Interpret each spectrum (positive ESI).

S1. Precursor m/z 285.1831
285.185 100 precursor
211.112 25 C15H15O+
159.081 16 C11H11O+
107.086 12 C8H11+
267.174 10 C19H23O+
203.180 9 C15H23+
253.086 8
99.081 6 C6H11O+
95.086 6 C7H11+
119.086 6 C9H11+
85.065 5 C5H9O+
133.101 5 C10H13+
109.101 5 C8H13+
81.070 5 C6H9+
Assignment: Ion formula C19H25O2+; adduct and structure open. Observed at 3.6 min.

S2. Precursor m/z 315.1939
315.195 100 precursor
159.081 61 C11H11O+
191.034 37
151.039 28 C8H7O3+
145.065 8 C10H9O+
217.086 5
95.086 5 C7H11+
212.201 5
133.101 4 C10H13+
81.070 3 C6H9+
268.191 3
173.096 3 C12H13O+
149.023 3
199.111 3
Assignment: Ion formula C18H28NaO3+; adduct and structure open. Another ion of the same compound would help confirm this. Observed at 3.6 min.

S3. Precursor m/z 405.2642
369.243 100 C24H33O3+
95.086 57 C7H11+
387.255 47 C24H35O4+
351.232 37 C24H31O2+
323.237 32 C23H31O+
341.248 30 C23H33O2+
81.070 23 C6H9+
405.266 21 precursor
107.086 19 C8H11+
248.150 18
145.101 17 C11H13+
121.101 16
93.070 16 C7H9+
109.101 15 C8H13+
Assignment: C24H37O5+; most likely C24H36O5 as [M+H]+. No structure assigned. Observed at 3.6 min.
Chance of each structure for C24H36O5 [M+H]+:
  6,7-diketolithocholic acid, CC(CCC(=O)O)C1CCC2C3C(=O)C(=O)C4CC(O)CCC4(C)C3CCC12C, p=0.05
  3alpha,12alpha-Dihydroxy-6-oxo-5beta-chol-7-en-24-oic Acid, CC(CCC(=O)O)C1CCC2C3=CC(=O)C4CC(O)CCC4(C)C3CC(O)C21C, p=0.04
  2beta,3beta-Dihydroxy-6-oxo-5alpha-chol-7-en-24-oic acid, CC(CCC(=O)O)C1CCC2C3=CC(=O)C4CC(O)C(O)CC4(C)C3CCC21C, p=0.03
  not listed, p=0.88

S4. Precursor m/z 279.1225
149.024 100 C8H5O3+
279.123 14 precursor
57.034 11 C3H5O+
223.060 7 C11H11O5+
205.050 4
150.027 3
57.070 3
95.086 2
81.070 2
Assignment: C15H19O5+; most likely C15H18O5 as [M+H]+. No structure assigned. Class: Benzene and substituted derivatives. Observed at 3.6 min.

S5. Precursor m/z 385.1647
175.076 100 C11H11O2+
151.076 47 C9H11O2+
189.091 42 C12H13O2+
137.060 32 C8H9O2+
323.128 30 C20H19O4+
161.060 28 C10H9O2+
81.070 27 C6H9+
121.065 27 C8H9O+
367.154 24 C22H23O5+
252.109 23
95.086 23 C7H11+
314.151 22 C19H22O4+•
291.101 21 C19H15O3+
174.068 20 C11H10O2+•
Assignment: Tentative composition C22H25O6+. Observed at 3.7 min.

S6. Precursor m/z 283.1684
85.065 100 C5H9O+
265.159 62 C19H21O+
283.170 22 precursor
225.128 20 C16H17O+
195.117 15 C15H15+
199.112 10 C14H15O+
250.135 10
219.102 10
155.086 9 C12H11+
59.050 9 C3H7O+
191.107 8 C12H15O2+
247.097 7
247.149 7 C19H19+
223.149 7 C17H19+
Assignment: Ion formula C19H23O2+; adduct and structure open. Observed at 3.7 min.

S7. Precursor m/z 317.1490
229.134 100 C14H17N2O+
289.154 51 C16H21N2O3+
257.128 43 C15H17N2O2+
271.144 43 C16H19N2O2+
299.139 33 C17H19N2O3+
255.150 13 C16H19N2O+
133.065 12 C9H9O+
317.148 11 precursor
107.049 9 C7H7O+
152.071 8 C8H10NO2+
85.065 6 C5H9O+
147.081 4 C10H11O+
243.150 4 C15H19N2O+
241.159 4
Assignment: C17H21N2O4+; most likely C17H20N2O4 as [M+H]+. No structure assigned. Observed at 3.7 min.
Chance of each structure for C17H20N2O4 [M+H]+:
  CCC1=C(C)C(=O)NC1=Cc1[nH]c(C=O)c(CCC(=O)O)c1C (in silico), p=0.11
  CCC1=C(C)C(=Cc2[nH]c(C=O)c(CCC(=O)O)c2C)NC1=O (in silico), p=0.05
  not listed, p=0.84

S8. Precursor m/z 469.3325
205.159 100 C14H21O+
187.148 72 C14H19+
201.164 65 C15H21+
159.117 56 C12H15+
107.086 56 C8H11+
145.101 53 C11H13+
95.086 51 C7H11+
119.086 50 C9H11+
199.148 44 C15H19+
121.101 43
81.070 42 C6H9+
175.148 42 C13H19+
133.101 40 C10H13+
185.133 40 C14H17+
Assignment: Level 3: related to the [M+H]+ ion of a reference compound, C=C(C)C1CCC2(C(=O)O)CCC3(C)C(CCC4C5(C)CCC(=O)C(C)(C)C5C(O)CC43C)C12, with -H2 (-2.0157 Da). That gives C30H44O4 ([M+H]+). Likely change: two fewer hydrogens (one more ring or double bond). The formula is firmer than the structure. Observed at 3.7 min.

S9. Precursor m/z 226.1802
226.181 100 precursor
180.175 54 C12H22N+
163.148 30 C12H19+
81.070 28 C6H9+
95.086 26 C7H11+
83.086 25 C6H11+
121.101 25
107.086 22 C8H11+
185.101 21
208.170 20 C13H22NO+
55.055 18 C4H7+
162.008 18
97.101 17 C7H13+
109.101 15 C8H13+
Assignment: Ion formula C13H24NO2+; adduct and structure open. Observed at 3.7 min.

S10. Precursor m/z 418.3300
418.332 100 precursor
400.322 34 C26H42NO2+
95.086 11 C7H11+
84.081 10 C5H10N+
81.070 9 C6H9+
107.086 8 C8H11+
133.101 7 C10H13+
121.101 7
109.101 7 C8H13+
93.070 6 C7H9+
159.117 6 C12H15+
145.101 6 C11H13+
83.086 6 C6H11+
147.117 6 C11H15+
Assignment: Ion formula C26H44NO3+; adduct and structure open. Observed at 3.7 min.
Chance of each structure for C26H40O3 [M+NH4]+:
  Inecalcitol, CC(CC#CC(C)(C)O)C1CCC2C(=CC=C3CC(O)CC(O)C3)CCCC21C, p=0.26
  not listed, p=0.74

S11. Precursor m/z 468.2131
468.213 100 precursor
408.192 44 C23H26N3O4+
287.139 23 C16H19N2O3+
299.139 18 C17H19N2O3+
343.129 16 C18H19N2O5+
271.108 12 C15H15N2O3+
413.288 10
81.070 8 C6H9+
390.181 7 C23H24N3O3+
95.086 7 C7H11+
331.129 6 C17H19N2O5+
338.257 6
140.068 6
450.203 6 C25H28N3O5+
Assignment: C25H30N3O6+; most likely C25H29N3O6 as [M+H]+. No structure assigned. Class: Tetrapyrroles and derivatives. Observed at 3.8 min.

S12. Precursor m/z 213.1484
149.133 100 C11H17+
83.086 63 C6H11+
69.070 59 C5H9+
93.070 56 C7H9+
81.070 55 C6H9+
107.086 46 C8H11+
121.101 33
95.086 29 C7H11+
167.143 29 C11H19O+
67.055 28 C5H7+
111.081 25 C7H11O+
97.065 25 C6H9O+
55.055 21 C4H7+
151.039 20
Assignment: Neutral formula C12H22O4 ([M+H-H2O]+); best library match Dodecanedioic acid, SMILES O=C(O)CCCCCCCCCCC(=O)O. Branching and double-bond position are not determined by this spectrum. Observed at 3.8 min.

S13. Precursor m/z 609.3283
301.154 100 C17H21N2O3+
180.102 93 C10H14NO2+
305.150 37 C16H21N2O4+
287.139 31 C16H19N2O3+
302.158 26
245.129 8 C14H17N2O2+
305.185 5 C17H25N2O3+
303.162 5
273.160 3
181.105 3
126.091 3
166.087 3
Assignment: Ion formula C33H45N4O7+; adduct and structure open. Class: Tetrapyrroles and derivatives. Observed at 3.9 min.

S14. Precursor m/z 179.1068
161.096 100 C11H13O+
179.107 20 precursor
147.044 17
119.049 16 C8H7O+
133.101 11 C10H13+
105.070 10 C8H9+
161.060 10
146.073 7
109.065 7 C7H9O+
56.965 6
91.054 6 C7H7+
55.018 5 C3H3O+
162.100 5
58.066 5
Assignment: Ion formula C11H15O2+; adduct and structure open. May be an in-source fragment. Observed at 3.9 min.

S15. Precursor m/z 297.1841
297.185 100 precursor
145.101 48 C11H13+
251.180 22 C19H23+
236.156 16 C18H20+•
282.161 14 C19H22O2+•
195.117 12 C15H15+
95.086 9 C7H11+
93.070 9 C7H9+
81.070 8 C6H9+
209.133 7 C16H17+
131.086 5 C10H11+
107.086 5 C8H11+
237.164 5 C18H21+
67.055 5 C5H7+
Assignment: Ion formula C20H25O2+; adduct and structure open. Observed at 3.9 min.

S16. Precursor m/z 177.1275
177.127 100 precursor
119.049 57 C8H7O+
159.117 48 C12H15+
93.070 30 C7H9+
133.101 27 C10H13+
91.054 25 C7H7+
58.066 23
81.070 21 C6H9+
149.133 21 C11H17+
131.086 19 C10H11+
117.070 18 C9H9+
107.086 13 C8H11+
121.101 11
67.055 11 C5H7+
Assignment: Ion formula C12H17O+; adduct and structure open. Observed at 4.0 min.

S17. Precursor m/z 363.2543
363.253 100 precursor
327.232 60 C22H31O2+
345.243 39 C22H33O3+
107.086 39 C8H11+
81.070 39 C6H9+
147.117 38 C11H15+
109.101 37 C8H13+
193.123 36 C12H17O2+
95.086 35 C7H11+
133.101 31 C10H13+
121.101 29
207.138 29 C13H19O2+
119.086 29 C9H11+
291.196 29 C18H27O3+
Assignment: Ion formula C22H35O4+; adduct and structure open. Observed at 4.0 min.

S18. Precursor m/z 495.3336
81.070 100 C6H9+
99.081 83 C6H11O+
95.086 47 C7H11+
85.065 42 C5H9O+
69.070 37 C5H9+
149.096 26 C10H13O+
119.086 26 C9H11+
225.147 26 C13H21O3+
109.101 26 C8H13+
145.101 25 C11H13+
93.070 25 C7H9+
121.101 25
185.133 23 C14H17+
107.086 23 C8H11+
Assignment: Ion formula C28H47O7+; adduct and structure open. Observed at 4.0 min.
Chance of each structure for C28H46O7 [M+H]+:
  Pladienolide A, CCC(O)C(C)C1OC1CC(C)C=CC=C(C)C1OC(=O)CC(O)CCC(C)(O)C(O)C=CC1C, p=0.10
  CCC(O)C(C)C1OC1CC(C)C=CC=CC1OC(=O)C(C)C(O)CCC(C)(O)C(O)C=CC1C, p=0.07
  CCC(O)C(C)C1OC1CC(C)(O)C=CC=C(C)C1OC(=O)CC(O)CCC(C)(O)CC=CC1C, p=0.04
  CCC(O)C(C)C1OC1CC(C)C=CC=C(C)C1OC(=O)CC(O)CCC(C)(O)CCC(=O)C1C, p=0.03
  not listed, p=0.76

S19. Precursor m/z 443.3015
95.086 100 C7H11+
81.070 98 C6H9+
107.086 62 C8H11+
109.101 57 C8H13+
133.101 54 C10H13+
93.070 52 C7H9+
121.101 48
99.081 47 C6H11O+
119.085 46 C9H11+
111.081 45 C7H11O+
105.070 42 C8H9+
149.096 41 C10H13O+
147.117 40 C11H15+
145.101 38 C11H13+
Assignment: Level 4: C24H42O7 | [M+H]+. Observed at 4.1 min.

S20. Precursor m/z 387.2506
369.242 100 C24H33O3+
351.232 59 C24H31O2+
387.255 35 precursor
149.096 35 C10H13O+
95.086 27 C7H11+
125.096 25 C8H13O+
81.070 24 C6H9+
230.139 23
107.086 22 C8H11+
93.070 20 C7H9+
119.086 20 C9H11+
121.101 20
145.101 20 C11H13+
147.117 20 C11H15+
Assignment: Tentative composition C24H35O4+. Another ion of the same compound would help confirm this. Observed at 4.1 min.

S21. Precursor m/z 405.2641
387.253 100 C24H35O4+
369.241 81 C24H33O3+
351.230 64 C24H31O2+
277.216 53 C18H29O2+
405.266 43 precursor
95.086 39 C7H11+
81.070 29 C6H9+
107.086 29 C8H11+
147.117 27 C11H15+
333.221 27 C24H29O+
323.237 26 C23H31O+
121.101 25
341.248 24 C23H33O2+
145.101 22 C11H13+
Assignment: C24H37O5+; most likely C24H36O5 as [M+H]+. No structure assigned. Class: Steroids and steroid derivatives. Observed at 4.1 min.
Chance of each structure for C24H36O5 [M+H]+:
  12alpha-hydroxy-3,7-diketocholanic acid, CC(CCC(=O)O)C1CCC2C3C(=O)CC4CC(=O)CCC4(C)C3CC(O)C12C, p=0.15
  3alpha,12alpha-Dihydroxy-6-oxo-5beta-chol-7-en-24-oic Acid, CC(CCC(=O)O)C1CCC2C3=CC(=O)C4CC(O)CCC4(C)C3CC(O)C21C, p=0.09
  6,7-diketolithocholic acid, CC(CCC(=O)O)C1CCC2C3C(=O)C(=O)C4CC(O)CCC4(C)C3CCC12C, p=0.04
  3alpha-Hydroxy-1,7-dioxo-5beta-cholan-24-oic Acid, CC(CCC(=O)O)C1CCC2C3C(=O)CC4CC(O)CC(=O)C4(C)C3CCC12C, p=0.04
  2beta,3beta-Dihydroxy-6-oxo-5alpha-chol-7-en-24-oic acid, CC(CCC(=O)O)C1CCC2C3=CC(=O)C4CC(O)C(O)CC4(C)C3CCC21C, p=0.03
  not listed, p=0.65

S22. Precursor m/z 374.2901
135.117 100 C10H15+
163.112 51 C11H15O+
181.122 49 C11H17O2+
121.101 39
119.086 37 C9H11+
179.107 35 C11H15O2+
133.101 32 C10H13+
185.133 30 C14H17+
81.070 29 C6H9+
67.055 26 C5H7+
175.148 25 C13H19+
145.101 23 C11H13+
161.096 22 C11H13O+
85.065 22 C5H9O+
Assignment: C20H40NO5+; most likely C20H36O5 as [M+NH4]+. No structure assigned. Observed at 4.2 min.

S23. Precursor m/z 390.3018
309.257 100 C23H33+
355.263 55 C24H35O2+
145.101 49 C11H13+
373.274 29 C24H37O3+
390.305 28
337.252 24 C24H33O+
149.133 19 C11H17+
371.258 18
95.086 14 C7H11+
147.117 12 C11H15+
199.148 11 C15H19+
81.070 11 C6H9+
107.086 11 C8H11+
149.023 10 C8H5O3+
Assignment: Ion formula C24H40NO3+; adduct and structure open. Class: Steroids and steroid derivatives. Observed at 4.2 min.
Chance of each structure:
  CC(CCC(=O)O)C1CCC2C3=CCC4CCCCC4(C)C3CC(=O)C21C as [M+NH4]+ (in silico), p=0.07
  CC(CCC(=O)O)C1CCC2C3CCC4CC(N)CCC4(C)C3CC(=O)C12C as [M+H]+ (in silico), p=0.03
  not listed, p=0.90

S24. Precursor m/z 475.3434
191.143 100 C13H19O+
187.148 82 C14H19+
201.164 74 C15H21+
393.316 73 C28H41O+
149.096 67 C10H13O+
175.148 60 C13H19+
163.148 59 C12H19+
173.133 59 C13H17+
95.086 57 C7H11+
145.101 51 C11H13+
219.175 51 C15H23O+
147.117 51 C11H15+
107.086 48 C8H11+
81.070 48 C6H9+
Assignment: C29H47O5+; most likely C29H46O5 as [M+H]+. No structure assigned. Class: Prenol lipids. Observed at 4.3 min.

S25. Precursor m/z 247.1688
131.086 100 C10H11+
191.107 90 C12H15O2+
247.169 41 precursor
159.081 40 C11H11O+
187.148 20 C14H19+
124.087 18
145.101 16 C11H13+
105.070 15 C8H9+
163.076 12 C10H11O2+
215.143 11 C15H19O+
149.060 10 C9H9O2+
119.086 9 C9H11+
93.070 7 C7H9+
173.096 7 C12H13O+
Assignment: Ion formula C16H23O2+; adduct and structure open. Observed at 4.3 min.

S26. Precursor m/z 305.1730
305.173 100 precursor
135.117 30 C10H15+
180.102 23
127.112 22 C8H15O+
81.070 21 C6H9+
107.086 18 C8H11+
95.086 17 C7H11+
93.070 14 C7H9+
287.201 14
219.175 13 C15H23O+
71.049 10 C4H7O+
201.164 10 C15H21+
85.065 10 C5H9O+
133.101 9 C10H13+
Assignment: Ion formula C16H26NaO4+; adduct and structure open. Another ion of the same compound would help confirm this. Observed at 4.3 min.

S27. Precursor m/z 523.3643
81.070 100 C6H9+
95.086 77 C7H11+
99.080 58
121.101 58
107.086 52 C8H11+
149.096 50 C10H13O+
148.061 46
109.101 46 C8H13+
145.101 44 C11H13+
135.117 40 C10H15+
119.086 39 C9H11+
133.101 39 C10H13+
93.070 38 C7H9+
161.133 38 C12H17+
Assignment: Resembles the [M+H]+ spectrum of 2alpha,3beta,12alpha,21,24(R),25-Hexahydroxylanost-8-ene (CC(C)(O)C(O)CCC(CO)C1CCC2(C)C3=C(CC(O)C12C)C1(C)CC(O)C(O)C(C)(C)C1CC3, m/z 509.3837); the precursor differs by +O -H2. That gives C30H50O7 ([M+H]+). The link is tentative. Observed at 4.3 min.

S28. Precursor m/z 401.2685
365.247 100 C25H33O2+
383.257 85 C25H35O3+
401.270 83 precursor
95.086 46 C7H11+
81.070 45 C6H9+
119.086 43 C9H11+
109.101 30 C8H13+
107.086 29 C8H11+
133.101 28 C10H13+
239.143 22 C17H19O+
159.117 21 C12H15+
121.101 21
147.117 20 C11H15+
93.070 20 C7H9+
Assignment: Ion formula C25H37O4+; adduct and structure open. Observed at 4.4 min.

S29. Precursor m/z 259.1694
185.096 100 C13H13O+
259.169 61 precursor
241.159 28 C17H21O+
123.081 5 C8H11O+
81.070 5 C6H9+
95.086 5 C7H11+
69.070 4 C5H9+
223.148 4 C17H19+
199.112 4 C14H15O+
186.100 4
159.081 4
157.101 4
145.101 3
121.101 3
Assignment: Ion formula C17H23O2+; adduct and structure open. Observed at 4.4 min.

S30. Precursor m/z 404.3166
404.318 100 precursor
309.257 39 C23H33+
95.086 31 C7H11+
145.101 27 C11H13+
81.070 24 C6H9+
109.101 22 C8H13+
107.086 22 C8H11+
121.101 22
368.300 20
93.070 17 C7H9+
147.117 17 C11H15+
207.138 16 C13H19O2+
133.101 16 C10H13+
159.117 16 C12H15+
Assignment: C25H42NO3+; most likely C25H41NO3 as [M+H]+. No structure assigned. Class: Steroids and steroid derivatives. Observed at 4.4 min.
Chance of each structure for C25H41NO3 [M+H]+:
  CNC(=O)CCC(C)C1CCC2C3CCC4CC(O)CCC4(C)C3CC(=O)C12C (in silico), p=0.10
  COC(=O)CCC(C)C1CCC2C3CCC4CC(N)CCC4(C)C3CC(=O)C12C, p=0.04
  not listed, p=0.86

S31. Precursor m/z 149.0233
149.023 100 precursor
121.028 21 C7H5O2+
121.065 5
65.039 4 C5H5+
93.070 3
93.034 2 C6H5O+
121.101 2
107.086 2
111.044 2
91.054 2
105.070 1
79.054 1
109.065 1
122.032 1
Assignment: Ion formula C8H5O3+; adduct and structure open. Observed at 4.4 min.

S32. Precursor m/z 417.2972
353.284 100 C25H37O+
381.277 57 C26H37O2+
95.086 40 C7H11+
399.286 38
81.070 36 C6H9+
107.086 35 C8H11+
121.101 34
109.101 33 C8H13+
145.101 33 C11H13+
147.117 28 C11H15+
215.180 27 C16H23+
133.101 26 C10H13+
363.269 26 C26H35O+
119.086 26 C9H11+
Assignment: Ion formula C26H41O4+; adduct and structure open. Class: Steroids and steroid derivatives. Observed at 4.4 min.

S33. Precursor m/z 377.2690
359.258 100 C23H35O3+
323.237 32 C23H31O+
341.248 19 C23H33O2+
241.159 12
305.226 9
95.086 9 C7H11+
360.261 7
331.263 7
283.205 6 C20H27O+
107.086 6 C8H11+
119.086 6 C9H11+
81.070 6 C6H9+
185.132 5 C14H17+
121.101 5
Assignment: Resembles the [M+H-H2O]+ spectrum of aphidicolin (CC1(CO)C(O)CCC2(C)C1CCC1CC3CC12CCC3(O)CO, m/z 321.2424); the precursor differs by +C3H4O. Ion formula C23H37O4+. Treat the relationship as a lead only. Observed at 4.4 min.

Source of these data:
Organism: Homo sapiens
Acquired on: Q Exactive
Preparation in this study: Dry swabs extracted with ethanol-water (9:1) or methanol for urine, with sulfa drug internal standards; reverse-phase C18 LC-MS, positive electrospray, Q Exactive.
Sample metadata: material: feces; extract: ethanol-water (9:1); method: C18 positive ESI, Q Exactive; clinical group: healthy
Study: Amerindians UrbanizationGradient
